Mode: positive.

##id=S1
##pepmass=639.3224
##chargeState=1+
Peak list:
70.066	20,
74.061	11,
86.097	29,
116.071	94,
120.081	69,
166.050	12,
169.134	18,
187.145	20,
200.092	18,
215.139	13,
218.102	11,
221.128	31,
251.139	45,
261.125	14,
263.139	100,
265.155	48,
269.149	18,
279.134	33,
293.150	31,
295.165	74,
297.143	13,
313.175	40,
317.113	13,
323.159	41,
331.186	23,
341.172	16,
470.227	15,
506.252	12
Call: C30H47N4O11+; most likely C30H46N4O11 as [M+H]+. No structure assigned. Class: Carboxylic acids and derivatives. (p = 0.96). Retention time: 2.7 min.
Possible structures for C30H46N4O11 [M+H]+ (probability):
CC(C)CC(NC(=O)C(NCC(=O)C(O)C(O)C(O)CO)C(C)O)C(=O)NC(Cc1ccccc1)C(=O)N1CCCC1C(=O)O (in silico) 18%
other 82%

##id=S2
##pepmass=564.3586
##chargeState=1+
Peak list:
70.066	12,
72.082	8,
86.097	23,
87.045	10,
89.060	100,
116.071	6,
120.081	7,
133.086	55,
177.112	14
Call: Main product ions: 133.086 C6H13O3+, 89.060 C4H9O2+. The ion is C24H54NO13+. Class: Organooxygen compounds. (p = 1.00). Retention time: 2.7 min.

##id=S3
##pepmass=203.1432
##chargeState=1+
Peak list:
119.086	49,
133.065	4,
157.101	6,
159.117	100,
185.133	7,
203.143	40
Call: Fragments: 185.133 C14H17+, 159.117 C12H15+, 157.101 C12H13+, 133.065 C9H9O+, 119.086 C9H11+. The ion is C14H19O+. (p = 0.99). Retention time: 2.8 min.

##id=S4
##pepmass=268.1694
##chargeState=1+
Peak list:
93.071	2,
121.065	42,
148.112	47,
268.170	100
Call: Main product ions: 148.112 C10H14N+, 121.065 C8H9O+, 93.071 C7H9+. The ion is C18H22NO+. (p = 0.99). Retention time: 2.8 min.
Possible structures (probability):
N-(p-Hydroxyphenethyl)actinidine, Cc1c[n+](CCc2ccc(O)cc2)cc2c1CCC2C as [M]+ 30%
3-[1-(1,2,4,5-tetrahydro-3-benzazepin-3-yl)ethyl]phenol, CC(c1cccc(O)c1)N1CCc2ccccc2CC1 as [M+H]+ 6%
other 64%

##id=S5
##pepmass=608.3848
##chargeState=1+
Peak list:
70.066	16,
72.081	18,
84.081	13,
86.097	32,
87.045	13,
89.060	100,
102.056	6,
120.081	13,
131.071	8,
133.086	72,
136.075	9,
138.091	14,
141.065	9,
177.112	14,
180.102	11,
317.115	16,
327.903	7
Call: Assigned ions: 180.102 C10H14NO2+, 177.112 C8H17O4+, 133.086 C6H13O3+, 131.071 C6H11O3+, 89.060 C4H9O2+, 87.045 C4H7O2+. The ion is C26H58NO14+. Class: Organooxygen compounds. (p = 1.00). Retention time: 2.8 min.

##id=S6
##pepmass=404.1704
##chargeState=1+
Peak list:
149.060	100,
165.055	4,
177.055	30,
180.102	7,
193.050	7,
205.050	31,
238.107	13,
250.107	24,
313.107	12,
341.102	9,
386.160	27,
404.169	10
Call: Fragment formulas: 386.160 C21H24NO6+, 250.107 C13H16NO4+, 238.107 C12H16NO4+, 205.050 C11H9O4+, 177.055 C10H9O3+, 149.060 C9H9O2+. The ion is C21H26NO7+. (p = 0.99). Retention time: 2.8 min.

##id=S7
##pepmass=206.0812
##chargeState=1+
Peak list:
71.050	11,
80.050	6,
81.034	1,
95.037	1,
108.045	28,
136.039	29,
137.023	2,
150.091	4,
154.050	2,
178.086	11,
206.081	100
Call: Peaks explained: 178.086 C10H12NO2+, 136.039 C7H6NO2+, 108.045 C6H6NO+, 71.050 C4H7O+. The ion is C11H12NO3+. (p = 1.00). Retention time: 2.9 min.

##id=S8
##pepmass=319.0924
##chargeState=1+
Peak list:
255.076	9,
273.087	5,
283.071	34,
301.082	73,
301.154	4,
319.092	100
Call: Assigned ions: 301.082 C15H13N2O5+, 283.071 C15H11N2O4+, 273.087 C14H13N2O4+, 255.076 C14H11N2O3+. The ion is C15H15N2O6+. (p = 1.00). Retention time: 2.9 min.

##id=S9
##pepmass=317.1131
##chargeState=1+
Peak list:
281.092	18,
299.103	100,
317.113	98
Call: Fragments: 299.103 C16H15N2O4+, 281.092 C16H13N2O3+. The ion is C16H17N2O5+. (p = 1.00). Retention time: 2.9 min.

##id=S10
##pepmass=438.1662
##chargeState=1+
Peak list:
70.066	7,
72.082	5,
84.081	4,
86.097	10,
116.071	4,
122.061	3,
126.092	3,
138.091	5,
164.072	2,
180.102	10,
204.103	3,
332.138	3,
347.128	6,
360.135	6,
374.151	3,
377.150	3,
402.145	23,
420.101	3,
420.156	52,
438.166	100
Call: The ion is C23H24N3O6+. Another ion of the same compound would help confirm this. (p = 0.96). Retention time: 2.9 min.

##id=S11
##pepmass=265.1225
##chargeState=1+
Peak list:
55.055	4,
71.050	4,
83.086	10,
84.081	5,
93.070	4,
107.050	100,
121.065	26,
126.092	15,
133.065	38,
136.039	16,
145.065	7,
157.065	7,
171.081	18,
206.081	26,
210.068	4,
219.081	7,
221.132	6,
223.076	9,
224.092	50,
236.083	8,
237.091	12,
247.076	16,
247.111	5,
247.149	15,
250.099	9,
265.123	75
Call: Peaks explained: 237.091 C16H13O2+, 171.081 C12H11O+, 133.065 C9H9O+, 121.065 C8H9O+, 107.050 C7H7O+, 83.086 C6H11+. The ion is C18H17O2+. (p = 1.00). Retention time: 2.9 min.
Possible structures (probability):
5,6,11,12-tetrahydrochrysene-2,8-diol, Oc1ccc2c(c1)CCC1=C2CCc2cc(O)ccc21 as [M+H]+ 6%
3'-methyl-2,2'-spirobi[1,3-dihydroindene]-1',5,5'-triol, CC1c2cc(O)ccc2C(O)C12Cc1ccc(O)cc1C2 as [M+H-H2O]+ 4%
other 90%

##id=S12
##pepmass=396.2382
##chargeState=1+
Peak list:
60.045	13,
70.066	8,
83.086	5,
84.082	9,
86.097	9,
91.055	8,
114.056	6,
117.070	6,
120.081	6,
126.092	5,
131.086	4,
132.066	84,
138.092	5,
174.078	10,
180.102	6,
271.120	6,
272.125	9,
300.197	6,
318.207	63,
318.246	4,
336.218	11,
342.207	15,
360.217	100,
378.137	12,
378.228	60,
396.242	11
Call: Main product ions: 360.217 C21H30NO4+, 132.066 C5H10NO3+. The ion is C21H34NO6+. (p = 0.96). Retention time: 2.9 min.

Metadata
Sample origin: Homo sapiens
Mass spectrometer: Q Exactive
Method: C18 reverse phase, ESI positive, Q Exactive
Time: visit T3
Material: feces
Clinical group: rheumatoid arthritis
Extract: methanol-water (1:1)
Treatment: anti-inflammatory diet
Data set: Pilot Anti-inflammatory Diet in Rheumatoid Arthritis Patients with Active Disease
